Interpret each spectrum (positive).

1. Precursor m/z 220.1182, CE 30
59.0495	25 [C3H7O+]
69.0699	42 [C5H9+]
70.0288	33 [C3H4NO+]
70.0654	41
72.0444	53 [C3H6NO+]
72.0808	35
86.0972	67
90.0553	313 [C3H8NO2+]
95.0496	122 [C6H7O+]
98.0240	152 [C4H4NO2+]
113.0596	24 [C6H9O2+]
116.0341	186 [C4H6NO3+]
124.0758	283 [C7H10NO+ (C2H8O4 lost)]
128.0344	118
142.0865	135 [C7H12NO2+ (C2H6O3 lost)]
146.0448	30
156.0770	26
166.0860	66
184.0971	581 [C9H14NO3+ (2 H2O lost)]
185.0814	39
202.1076	1000 [C9H16NO4+ (H2O lost)]
220.1173	211 [C9H18NO5+ (precursor)]
Best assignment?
Tentative: pantothenic acid (C9H17NO5, [M+H]+), C(=O)(O)CCNC(=O)C(O)C(C)(C)CO, or a close isomer. Class: Organic oxygen compounds / Organooxygen compounds. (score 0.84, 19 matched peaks). RT = 3.8 min

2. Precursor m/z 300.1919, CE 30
70.0652	191 [C4H8N+]
72.0806	17
84.0813	134 [C5H10N+]
86.0969	54 [C5H12N+]
110.0711	13
116.0703	16
126.0914	532 [C7H12NO+]
129.1023	12
136.0621	15
154.0864	1000 [C8H12NO2+]
183.1494	66 [C10H19N2O+]
187.1079	120 [C8H15N2O3+]
211.1442	60 [C11H19N2O2+ (C3H7NO2 lost)]
300.1932	384 [C14H26N3O4+ (precursor)]
Annotation?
Likely formula C14H25N3O4 ([M+H]+, ion C14H26N3O4+). Confidence 0.72. RT = 3.9 min

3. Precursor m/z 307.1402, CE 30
70.0652	40 [C4H8N+]
72.0806	21 [C4H10N+]
84.0814	46 [C5H10N+]
86.0971	31 [C5H12N+]
116.0703	21 [C5H10NO2+]
129.1019	8
130.0860	9
150.0663	54 [C7H8N3O+]
160.0952	17
202.0978	272 [C11H12N3O+]
204.1132	72 [C11H14N3O+]
210.1980	9
218.1186	12 [C13H16NO2+ (CH3N3O2 lost)]
220.1087	53 [C11H14N3O2+ (C3H5NO2 lost)]
230.0928	13 [C12H12N3O2+ (C2H7NO2 lost)]
247.1199	46 [C12H15N4O2+ (C2H4O2 lost)]
263.1473	14
265.1300	92 [C12H17N4O3+ (C2H2O lost)]
289.1293	59 [C14H17N4O3+ (H2O lost)]
290.1215	27
290.1537	9
307.1393	1000 [C14H19N4O4+ (precursor)]
What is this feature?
Ion C14H19N4O4+; neutral C14H18N4O4, RDBE 8; structure open. RT = 3.9 min

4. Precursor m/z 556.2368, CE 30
56.0498	17
70.0652	92 [C4H8N+]
83.0607	23
84.0812	48 [C5H10N+]
86.0970	29
93.0450	34
110.0713	865 [C5H8N3+]
116.0705	22
122.0710	32
138.0664	21
150.0664	25
167.0931	74 [C7H11N4O+]
194.1042	25
195.0880	219 [C8H11N4O2+]
201.1227	17
292.1051	70 [C12H14N5O4+]
310.1132	62 [C11H20NO9+]
384.1974	29
425.1403	80
443.1499	27
538.2276	58 [C22H32N7O9+ (H2O lost)]
556.2365	1000 [C22H34N7O10+ (precursor)]
Which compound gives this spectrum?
Likely formula C22H33N7O10 ([M+H]+, ion C22H34N7O10+). Confidence 0.98. RT = 3.8 min.
Possible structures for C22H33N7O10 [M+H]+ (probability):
- 8% CC(C)CC(NC(=O)C(CC(=O)O)NC(=O)C(CC(=O)O)NC(=O)CNC(=O)C(N)Cc1cnc[nH]1)C(=O)O (in silico)
- 6% CCC(C)C(NC(=O)C(CC(=O)O)NC(=O)C(CC(=O)O)NC(=O)CNC(=O)C(N)Cc1cnc[nH]1)C(=O)O (in silico)
- 86% other

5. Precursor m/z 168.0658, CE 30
69.0700	908 [C5H9+ (C3HNO3 lost)]
70.0651	91 [C4H8N+ (C4H2O3 lost)]
84.9602	31
89.0599	20
95.0496	49 [C6H7O+ (C2H3NO2 lost)]
97.0651	51 [C6H9O+ (C2HNO2 lost)]
112.0756	166 [C6H10NO+ (C2O2 lost)]
116.9661	60
121.9935	31
122.0602	45 [C7H8NO+ (CH2O2 lost)]
123.0440	59 [C7H7O2+ (CH3NO lost)]
126.9725	19
139.9825	60
140.0708	1000 [C7H10NO2+ (CO lost)]
141.0551	25
144.9615	31
145.0097	115
150.0559	51 [C8H8NO2+ (H2O lost)]
163.0213	28
168.0657	321 [C8H10NO3+ (precursor)]
What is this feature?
Ion formula C8H10NO3+; adduct and structure open. Confidence 0.99. RT = 3.9 min

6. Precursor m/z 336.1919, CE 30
70.0652	58 [C4H8N+]
72.0809	44 [C4H10N+]
84.0452	48 [C4H6NO+]
84.0813	101 [C5H10N+]
86.0968	55 [C5H12N+]
88.0398	27 [C3H6NO2+]
110.0710	26 [C5H8N3+]
129.1024	51 [C6H13N2O+]
130.0652	27 [C9H8N+]
130.0864	33 [C6H12NO2+]
165.1022	70 [C9H13N2O+]
175.0869	33 [C10H11N2O+]
189.0875	27 [C7H13N2O4+]
221.0931	44 [C11H13N2O3+]
235.1080	156 [C12H15N2O3+]
249.1604	22 [C14H21N2O2+ (C3H5NO2 lost)]
274.1911	26 [C16H24N3O+ (CH2O3 lost)]
290.1142	26
292.2030	39 [C16H26N3O2+ (CO2 lost)]
294.1823	63 [C15H24N3O3+ (C2H2O lost)]
318.1824	25 [C17H24N3O3+ (H2O lost)]
336.1931	1000 [C17H26N3O4+ (precursor)]
Annotation?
Ion formula probably C17H26N3O4+. Confidence 0.78. RT = 3.9 min

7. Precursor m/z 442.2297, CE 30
70.0652	937 [C4H8N+]
72.0811	88 [C4H10N+]
84.0447	54 [C4H6NO+]
84.0809	135 [C5H10N+]
86.0967	62 [C5H12N+]
104.1070	50 [C5H14NO+]
110.0712	65 [C5H8N3+]
116.0706	421 [C5H10NO2+]
131.0812	101 [C5H11N2O2+]
141.1023	351 [C7H13N2O+]
169.0973	584 [C8H13N2O2+]
169.1329	56 [C9H17N2O+]
171.0755	49
187.1077	132 [C8H15N2O3+]
256.1292	147 [C11H18N3O4+]
284.1606	1000 [C13H22N3O4+]
299.1689	68
309.1566	67 [C14H21N4O4+]
313.1211	96
327.1672	391 [C14H23N4O5+]
367.2013	52
442.2296	348 [C19H32N5O7+ (precursor)]
Annotation?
Likely formula C19H31N5O7 ([M+H]+, ion C19H32N5O7+). Likely class: Polypeptides. Confidence 0.97. RT = 3.9 min.
Possible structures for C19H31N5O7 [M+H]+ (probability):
- 18% CC(NC(=O)C1CCCN1C(=O)C(C)NC(=O)C(N)CO)C(=O)N1CCCC1C(=O)O (in silico)
- 82% other

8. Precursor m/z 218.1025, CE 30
71.0492	116 [C4H7O+]
84.0449	317 [C4H6NO+]
84.0816	16
86.0971	11
102.0551	230 [C4H8NO2+]
120.0810	12
130.0500	1000 [C5H8NO3+ (C4H8O2 lost)]
148.0605	653 [C5H10NO4+ (C4H6O lost)]
172.0974	27
174.1028	62
200.0933	25
What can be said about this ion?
Ion formula C9H16NO5+; adduct and structure open. Likely class: Carboxylic acids and derivatives. Confidence 1.00. RT = 3.9 min

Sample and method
Mass spectrometer: Thermo Q Exactive Orbitrap
Run details: run type: pooled QC; chromatography: Reversed phase; Thermo Hypersil GOLD aQ (100 x 2.1mm,1.9um); material: Feces
Project: An anaerobic pathogen operates oxidative metabolism to colonize the inflamed intestine
